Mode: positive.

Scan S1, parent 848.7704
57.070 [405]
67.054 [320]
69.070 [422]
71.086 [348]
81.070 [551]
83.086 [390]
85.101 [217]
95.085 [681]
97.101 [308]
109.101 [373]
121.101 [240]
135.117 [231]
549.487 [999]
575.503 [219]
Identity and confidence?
[M+NH4]+ of TG 50:2, C53H98O6 (rule-based lipid annotation). Only the total of carbons and double bonds is known. Elutes at 5.3 min.
Peak formulas, by exact mass: 575.503 C37H67O4+ | 549.487 C35H65O4+ | 135.117 C10H15+ | 121.101 C9H13+ | 109.101 C8H13+ | 97.101 C7H13+ | 95.085 C7H11+ | 85.101 C6H13+ | 83.086 C6H11+ | 81.070 C6H9+ | 71.086 C5H11+ | 69.070 C5H9+ | 67.054 C5H7+ | 57.070 C4H9+

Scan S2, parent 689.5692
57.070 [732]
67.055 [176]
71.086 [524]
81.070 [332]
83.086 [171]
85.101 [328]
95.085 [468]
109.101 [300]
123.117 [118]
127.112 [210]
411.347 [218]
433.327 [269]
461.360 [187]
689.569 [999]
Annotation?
Best ion formula, uncertain: C41H78NaO6+. Elutes at 5.4 min.
Peak formulas, by exact mass: 689.569 precursor | 461.360 C27H50NaO4+ | 433.327 C25H46NaO4+ | 411.347 C25H47O4+ | 127.112 C8H15O+ | 123.117 C9H15+ | 109.101 C8H13+ | 95.085 C7H11+ | 85.101 C6H13+ | 83.086 C6H11+ | 81.070 C6H9+ | 71.086 C5H11+ | 67.055 C5H7+ | 57.070 C4H9+

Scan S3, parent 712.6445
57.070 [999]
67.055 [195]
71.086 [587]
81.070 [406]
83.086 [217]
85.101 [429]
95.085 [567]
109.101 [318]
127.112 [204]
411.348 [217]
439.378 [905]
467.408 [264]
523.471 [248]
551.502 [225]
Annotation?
[M+NH4]+ of TG 40:0, C43H82O6 (rule-based lipid annotation). Elutes at 5.4 min.
Peak formulas, by exact mass: 551.502 C35H67O4+ | 523.471 C33H63O4+ | 467.408 C29H55O4+ | 439.378 C27H51O4+ | 411.348 C25H47O4+ | 127.112 C8H15O+ | 109.101 C8H13+ | 95.085 C7H11+ | 85.101 C6H13+ | 83.086 C6H11+ | 81.070 C6H9+ | 71.086 C5H11+ | 67.055 C5H7+ | 57.070 C4H9+

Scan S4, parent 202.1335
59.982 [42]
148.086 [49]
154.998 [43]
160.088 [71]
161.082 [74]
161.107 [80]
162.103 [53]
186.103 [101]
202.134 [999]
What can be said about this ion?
The ion is C12H16N3+. Elutes at 5.4 min.
Peak formulas, by exact mass: 202.134 precursor | 186.103 C11H12N3+ | 162.103 C9H12N3+ | 161.107 C10H13N2+ | 160.088 C9H10N3+ | 148.086 C8H10N3+

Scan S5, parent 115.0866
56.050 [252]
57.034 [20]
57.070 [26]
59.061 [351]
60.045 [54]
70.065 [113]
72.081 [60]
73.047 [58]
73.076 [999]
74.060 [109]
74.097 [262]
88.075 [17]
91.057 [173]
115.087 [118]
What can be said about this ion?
C5H11N2O+; most likely C5H10N2O as [M+H]+. No structure assigned. Elutes at 5.5 min.
Peak formulas, by exact mass: 115.087 precursor | 74.060 C3H8NO+ | 73.076 C3H9N2+ | 72.081 C4H10N+ | 70.065 C4H8N+ | 60.045 C2H6NO+ | 59.061 C2H7N2+ | 56.050 C3H6N+

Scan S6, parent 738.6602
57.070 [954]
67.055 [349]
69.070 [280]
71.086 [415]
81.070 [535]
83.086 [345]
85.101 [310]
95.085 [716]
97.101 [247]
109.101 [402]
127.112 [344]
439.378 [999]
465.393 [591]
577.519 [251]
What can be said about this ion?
[M+NH4]+ of TG 42:1, C45H84O6 (rule-based lipid annotation). Sum composition; the individual chains are not resolved. Elutes at 5.5 min.
Peak formulas, by exact mass: 577.519 C37H69O4+ | 465.393 C29H53O4+ | 439.378 C27H51O4+ | 127.112 C8H15O+ | 109.101 C8H13+ | 97.101 C7H13+ | 95.085 C7H11+ | 85.101 C6H13+ | 83.086 C6H11+ | 81.070 C6H9+ | 71.086 C5H11+ | 69.070 C5H9+ | 67.055 C5H7+ | 57.070 C4H9+

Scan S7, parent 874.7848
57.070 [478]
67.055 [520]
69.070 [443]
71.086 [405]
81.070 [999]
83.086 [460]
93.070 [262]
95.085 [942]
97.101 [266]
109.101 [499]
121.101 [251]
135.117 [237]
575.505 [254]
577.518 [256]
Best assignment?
[M+NH4]+ of TG 52:3, C55H100O6 (rule-based lipid annotation). Elutes at 5.7 min.
Peak formulas, by exact mass: 577.518 C37H69O4+ | 575.505 C37H67O4+ | 135.117 C10H15+ | 121.101 C9H13+ | 109.101 C8H13+ | 97.101 C7H13+ | 95.085 C7H11+ | 93.070 C7H9+ | 83.086 C6H11+ | 81.070 C6H9+ | 71.086 C5H11+ | 69.070 C5H9+ | 67.055 C5H7+ | 57.070 C4H9+

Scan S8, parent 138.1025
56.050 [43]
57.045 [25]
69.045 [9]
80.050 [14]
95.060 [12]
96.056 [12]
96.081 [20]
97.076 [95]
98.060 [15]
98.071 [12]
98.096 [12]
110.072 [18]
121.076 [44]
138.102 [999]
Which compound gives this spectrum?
The ion is C7H12N3+. Elutes at 5.8 min.
Peak formulas, by exact mass: 138.102 precursor | 121.076 C7H9N2+ | 110.072 C5H8N3+ | 98.096 C6H12N+ | 98.071 C4H8N3+ | 97.076 C5H9N2+ | 96.081 C6H10N+ | 96.056 C4H6N3+ | 95.060 C5H7N2+ | 80.050 C5H6N+ | 69.045 C3H5N2+ | 57.045 C2H5N2+ | 56.050 C3H6N+

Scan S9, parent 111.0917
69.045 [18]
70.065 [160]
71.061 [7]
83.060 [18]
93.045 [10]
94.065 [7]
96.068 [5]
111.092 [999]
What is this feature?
The ion is C6H11N2+. Elutes at 5.8 min.
Peak formulas, by exact mass: 111.092 precursor | 94.065 C6H8N+ | 83.060 C4H7N2+ | 71.061 C3H7N2+ | 70.065 C4H8N+ | 69.045 C3H5N2+

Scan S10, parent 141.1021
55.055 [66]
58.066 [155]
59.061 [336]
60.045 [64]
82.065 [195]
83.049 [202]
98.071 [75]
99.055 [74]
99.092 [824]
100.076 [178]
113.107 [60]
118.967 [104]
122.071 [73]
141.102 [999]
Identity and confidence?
The ion is C7H13N2O+. Elutes at 5.8 min.
Peak formulas, by exact mass: 141.102 precursor | 113.107 C6H13N2+ | 100.076 C5H10NO+ | 99.092 C5H11N2+ | 99.055 C4H7N2O+ | 83.049 C5H7O+ | 82.065 C5H8N+ | 60.045 C2H6NO+ | 59.061 C2H7N2+ | 58.066 C3H8N+ | 55.055 C4H7+

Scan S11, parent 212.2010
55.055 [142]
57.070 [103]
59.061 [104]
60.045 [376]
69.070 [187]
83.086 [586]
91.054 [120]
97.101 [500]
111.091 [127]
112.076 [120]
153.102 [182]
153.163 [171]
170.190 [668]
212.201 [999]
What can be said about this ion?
The ion is C13H26NO+. Elutes at 5.8 min.
Peak formulas, by exact mass: 212.201 precursor | 170.190 C11H24N+ | 153.163 C11H21+ | 112.076 C6H10NO+ | 97.101 C7H13+ | 91.054 C7H7+ | 83.086 C6H11+ | 69.070 C5H9+ | 60.045 C2H6NO+ | 57.070 C4H9+ | 55.055 C4H7+

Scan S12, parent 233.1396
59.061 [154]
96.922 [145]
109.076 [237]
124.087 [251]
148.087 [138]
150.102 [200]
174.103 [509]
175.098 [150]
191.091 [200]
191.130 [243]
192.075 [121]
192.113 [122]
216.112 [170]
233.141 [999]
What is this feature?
Best ion formula, uncertain: C12H17N4O+. Elutes at 5.8 min.
Peak formulas, by exact mass: 233.141 precursor | 216.112 C12H14N3O+ | 192.113 C10H14N3O+ | 191.130 C10H15N4+ | 175.098 C9H11N4+ | 174.103 C10H12N3+ | 150.102 C8H12N3+ | 148.087 C8H10N3+ | 124.087 C6H10N3+ | 109.076 C6H9N2+ | 59.061 C2H7N2+

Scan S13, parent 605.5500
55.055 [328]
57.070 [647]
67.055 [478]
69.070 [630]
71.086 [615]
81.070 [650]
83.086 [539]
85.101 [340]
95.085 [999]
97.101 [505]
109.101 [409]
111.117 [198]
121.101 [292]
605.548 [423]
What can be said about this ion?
C39H73O4+; most likely C39H74O5 as [M+H-H2O]+. No structure assigned. Likely class: Glycerolipids. Elutes at 5.9 min.
Peak formulas, by exact mass: 605.548 precursor | 121.101 C9H13+ | 111.117 C8H15+ | 109.101 C8H13+ | 97.101 C7H13+ | 95.085 C7H11+ | 85.101 C6H13+ | 83.086 C6H11+ | 81.070 C6H9+ | 71.086 C5H11+ | 69.070 C5H9+ | 67.055 C5H7+ | 57.070 C4H9+ | 55.055 C4H7+

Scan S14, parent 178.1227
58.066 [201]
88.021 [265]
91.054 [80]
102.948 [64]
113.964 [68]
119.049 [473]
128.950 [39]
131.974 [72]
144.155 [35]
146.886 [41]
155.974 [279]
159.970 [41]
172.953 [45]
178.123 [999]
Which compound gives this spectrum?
The ion is C11H16NO+. Elutes at 7.7 min.
Candidates for C11H16NO [M]+, with the chance of each: 29% (2-formylphenyl)methyl-trimethylazanium, C[N+](C)(C)Cc1ccccc1C=O | 23% (3-formylphenyl)methyl-trimethylazanium, C[N+](C)(C)Cc1cccc(C=O)c1 | 12% trimethyl(phenacyl)azanium, C[N+](C)(C)CC(=O)c1ccccc1 | 4% (4-formylphenyl)methyl-trimethylazanium, C[N+](C)(C)Cc1ccc(C=O)cc1 | 32% none of these
Peak formulas, by exact mass: 178.123 precursor | 119.049 C8H7O+ | 91.054 C7H7+ | 58.066 C3H8N+

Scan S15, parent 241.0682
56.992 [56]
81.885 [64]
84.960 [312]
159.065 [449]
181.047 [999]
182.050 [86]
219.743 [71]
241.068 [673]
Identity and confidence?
[M+Na]+ of C9H14O6: triacetin, CC(=O)OCC(COC(C)=O)OC(C)=O, or an isomer much like it. Likely class: Glycerolipids. Elutes at 9.0 min.
Candidates for C9H14O6 [M+Na]+, with the chance of each: 44% triacetin, CC(=O)OCC(COC(C)=O)OC(C)=O | 56% none of these
Peak formulas, by exact mass: 241.068 precursor | 181.047 C7H10NaO4+ | 159.065 C7H11O4+

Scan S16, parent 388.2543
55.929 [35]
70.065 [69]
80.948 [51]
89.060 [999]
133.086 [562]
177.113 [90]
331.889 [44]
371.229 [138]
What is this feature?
[M+NH4]+ of C16H34O9: Octaethylene glycol, OCCOCCOCCOCCOCCOCCOCCOCCO, or an isomer much like it. Likely class: Organooxygen compounds. Elutes at 10.0 min.
Candidates for C16H34O9 [M+NH4]+, with the chance of each: 44% Octaethylene glycol, OCCOCCOCCOCCOCCOCCOCCOCCO | 56% none of these
Peak formulas, by exact mass: 177.113 C8H17O4+ | 133.086 C6H13O3+ | 89.060 C4H9O2+

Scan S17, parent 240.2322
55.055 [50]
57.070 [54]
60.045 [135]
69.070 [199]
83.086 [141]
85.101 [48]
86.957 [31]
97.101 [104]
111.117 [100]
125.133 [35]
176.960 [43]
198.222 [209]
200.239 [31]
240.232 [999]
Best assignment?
The ion is C15H30NO+. Elutes at 10.3 min.
Peak formulas, by exact mass: 240.232 precursor | 198.222 C13H28N+ | 125.133 C9H17+ | 111.117 C8H15+ | 97.101 C7H13+ | 85.101 C6H13+ | 83.086 C6H11+ | 69.070 C5H9+ | 60.045 C2H6NO+ | 57.070 C4H9+ | 55.055 C4H7+

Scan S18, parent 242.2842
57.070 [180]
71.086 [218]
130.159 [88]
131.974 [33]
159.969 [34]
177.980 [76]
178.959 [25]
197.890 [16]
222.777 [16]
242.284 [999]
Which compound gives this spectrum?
The ion is C16H36N+. Likely class: Organonitrogen compounds. Elutes at 10.4 min.
Peak formulas, by exact mass: 242.284 precursor | 130.159 C8H20N+ | 71.086 C5H11+ | 57.070 C4H9+

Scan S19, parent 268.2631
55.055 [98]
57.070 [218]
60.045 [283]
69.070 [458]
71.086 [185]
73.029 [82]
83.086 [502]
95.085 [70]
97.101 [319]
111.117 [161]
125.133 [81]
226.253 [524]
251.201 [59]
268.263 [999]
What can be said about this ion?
The ion is C17H34NO+. Elutes at 10.4 min.
Peak formulas, by exact mass: 268.263 precursor | 226.253 C15H32N+ | 125.133 C9H17+ | 111.117 C8H15+ | 97.101 C7H13+ | 95.085 C7H11+ | 83.086 C6H11+ | 71.086 C5H11+ | 69.070 C5H9+ | 60.045 C2H6NO+ | 57.070 C4H9+ | 55.055 C4H7+

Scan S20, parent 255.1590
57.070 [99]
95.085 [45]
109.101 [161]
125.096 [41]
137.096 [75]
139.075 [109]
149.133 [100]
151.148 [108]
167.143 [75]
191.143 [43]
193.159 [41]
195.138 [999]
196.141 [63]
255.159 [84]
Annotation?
The ion is C14H23O4+. Elutes at 10.4 min.
Peak formulas, by exact mass: 255.159 precursor | 195.138 C12H19O2+ | 193.159 C13H21O+ | 191.143 C13H19O+ | 167.143 C11H19O+ | 151.148 C11H19+ | 149.133 C11H17+ | 139.075 C8H11O2+ | 137.096 C9H13O+ | 125.096 C8H13O+ | 109.101 C8H13+ | 95.085 C7H11+ | 57.070 C4H9+

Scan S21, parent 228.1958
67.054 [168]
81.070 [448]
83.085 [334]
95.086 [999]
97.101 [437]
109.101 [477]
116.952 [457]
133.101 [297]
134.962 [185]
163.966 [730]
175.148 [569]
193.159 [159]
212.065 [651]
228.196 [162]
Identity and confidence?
The ion is C13H26NO2+. Elutes at 10.4 min.
Peak formulas, by exact mass: 228.196 precursor | 193.159 C13H21O+ | 175.148 C13H19+ | 133.101 C10H13+ | 109.101 C8H13+ | 97.101 C7H13+ | 95.086 C7H11+ | 83.085 C6H11+ | 81.070 C6H9+ | 67.054 C5H7+

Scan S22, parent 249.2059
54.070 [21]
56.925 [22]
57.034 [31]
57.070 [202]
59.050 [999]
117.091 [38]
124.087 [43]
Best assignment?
C13H29O4+; most likely C13H28O4 as [M+H]+. No structure assigned. Likely class: Organooxygen compounds. Elutes at 10.5 min.
Candidates for C13H28O4 [M+H]+, with the chance of each: 11% Tri(propylene glycol) butyl ether, CCCCOCC(C)OCC(C)OCC(C)O | 4% 2-[2-(2-butoxypropoxy)propoxy]propan-1-ol, CCCCOC(C)COC(C)COC(C)CO | 3% 3-[3-(3-butoxypropoxy)propoxy]propan-1-ol, CCCCOCCCOCCCOCCCO | 82% none of these
Peak formulas, by exact mass: 59.050 C3H7O+ | 57.070 C4H9+

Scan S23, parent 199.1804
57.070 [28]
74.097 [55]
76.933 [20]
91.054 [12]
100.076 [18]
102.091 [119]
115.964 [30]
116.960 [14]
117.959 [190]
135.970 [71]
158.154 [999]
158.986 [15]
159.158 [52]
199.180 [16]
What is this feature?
The ion is C11H23N2O+. Elutes at 10.5 min.
Peak formulas, by exact mass: 199.180 precursor | 158.154 C9H20NO+ | 102.091 C5H12NO+ | 74.097 C4H12N+

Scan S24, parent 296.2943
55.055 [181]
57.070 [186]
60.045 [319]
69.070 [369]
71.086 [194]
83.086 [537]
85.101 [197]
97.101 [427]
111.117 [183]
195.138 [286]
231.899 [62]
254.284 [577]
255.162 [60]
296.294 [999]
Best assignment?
The ion is C19H38NO+. Elutes at 10.5 min.
Peak formulas, by exact mass: 296.294 precursor | 254.284 C17H36N+ | 111.117 C8H15+ | 97.101 C7H13+ | 85.101 C6H13+ | 83.086 C6H11+ | 71.086 C5H11+ | 69.070 C5H9+ | 60.045 C2H6NO+ | 57.070 C4H9+ | 55.055 C4H7+

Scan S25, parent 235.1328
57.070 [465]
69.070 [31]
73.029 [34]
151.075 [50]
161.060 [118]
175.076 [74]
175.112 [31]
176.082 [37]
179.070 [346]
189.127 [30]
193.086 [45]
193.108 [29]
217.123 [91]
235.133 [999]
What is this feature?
The ion is C14H19O3+. Elutes at 10.5 min.
Peak formulas, by exact mass: 235.133 precursor | 217.123 C14H17O2+ | 193.086 C11H13O3+ | 189.127 C13H17O+ | 179.070 C10H11O3+ | 175.112 C12H15O+ | 175.076 C11H11O2+ | 161.060 C10H9O2+ | 151.075 C9H11O2+ | 73.029 C3H5O2+ | 69.070 C5H9+ | 57.070 C4H9+

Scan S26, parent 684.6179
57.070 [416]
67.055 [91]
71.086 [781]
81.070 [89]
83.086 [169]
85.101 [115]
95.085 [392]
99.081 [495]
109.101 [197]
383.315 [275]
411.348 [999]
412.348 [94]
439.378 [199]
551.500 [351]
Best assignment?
C41H82NO6+; most likely C41H78O6 as [M+NH4]+. No structure assigned. Likely class: Glycerolipids. Elutes at 10.6 min.
Peak formulas, by exact mass: 439.378 C27H51O4+ | 411.348 C25H47O4+ | 383.315 C23H43O4+ | 109.101 C8H13+ | 99.081 C6H11O+ | 95.085 C7H11+ | 85.101 C6H13+ | 83.086 C6H11+ | 81.070 C6H9+ | 71.086 C5H11+ | 67.055 C5H7+ | 57.070 C4H9+

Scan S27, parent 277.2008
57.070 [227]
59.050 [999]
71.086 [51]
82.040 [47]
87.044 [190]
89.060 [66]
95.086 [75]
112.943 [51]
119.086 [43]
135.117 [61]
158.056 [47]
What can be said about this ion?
C14H29O5+; most likely C14H28O5 as [M+H]+. No structure assigned. Elutes at 10.6 min.
Peak formulas, by exact mass: 135.117 C10H15+ | 119.086 C9H11+ | 95.086 C7H11+ | 89.060 C4H9O2+ | 87.044 C4H7O2+ | 71.086 C5H11+ | 59.050 C3H7O+ | 57.070 C4H9+

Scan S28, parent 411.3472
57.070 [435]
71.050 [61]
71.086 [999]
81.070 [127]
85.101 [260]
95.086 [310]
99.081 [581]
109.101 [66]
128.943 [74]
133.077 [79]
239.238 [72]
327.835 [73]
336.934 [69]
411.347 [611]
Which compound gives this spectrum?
The ion is C25H47O4+. Likely class: Glycerolipids. Elutes at 10.6 min.
Peak formulas, by exact mass: 411.347 precursor | 109.101 C8H13+ | 99.081 C6H11O+ | 95.086 C7H11+ | 85.101 C6H13+ | 81.070 C6H9+ | 71.086 C5H11+ | 71.050 C4H7O+ | 57.070 C4H9+

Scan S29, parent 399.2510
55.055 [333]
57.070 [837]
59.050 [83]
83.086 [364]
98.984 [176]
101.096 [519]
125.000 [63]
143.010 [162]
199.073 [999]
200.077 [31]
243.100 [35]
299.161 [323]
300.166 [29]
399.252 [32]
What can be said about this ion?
[M+H]+ of C18H39O7P: Tri(butoxyethyl)phosphate, CCCCOCCOP(=O)(OCCOCCCC)OCCOCCCC, or an isomer much like it. Likely class: Organic phosphoric acids and derivatives. Elutes at 10.7 min.
Candidates for C18H39O7P [M+H]+, with the chance of each: 48% Tri(butoxyethyl)phosphate, CCCCOCCOP(=O)(OCCOCCCC)OCCOCCCC | 52% none of these
Peak formulas, by exact mass: 399.252 precursor | 299.161 C12H28O6P+ | 199.073 C6H16O5P+ | 143.010 C2H8O5P+ | 125.000 C2H6O4P+ | 101.096 C6H13O+ | 98.984 H4O4P+ | 83.086 C6H11+ | 59.050 C3H7O+ | 57.070 C4H9+ | 55.055 C4H7+

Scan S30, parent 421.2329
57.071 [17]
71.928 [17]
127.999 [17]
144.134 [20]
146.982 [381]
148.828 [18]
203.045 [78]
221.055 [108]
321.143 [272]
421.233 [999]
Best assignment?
C18H39NaO7P+; most likely C18H39O7P as [M+Na]+. No structure assigned. Likely class: Organic phosphoric acids and derivatives. Elutes at 10.7 min.
Peak formulas, by exact mass: 421.233 precursor | 321.143 C12H27NaO6P+ | 221.055 C6H15NaO5P+ | 203.045 C6H13NaO4P+ | 146.982 C2H5NaO4P+ | 57.071 C4H9+

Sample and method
Mass spectrometer: Q Exactive
Sample: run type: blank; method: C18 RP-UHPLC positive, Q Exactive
Study: cheese cultures - Jan 2018
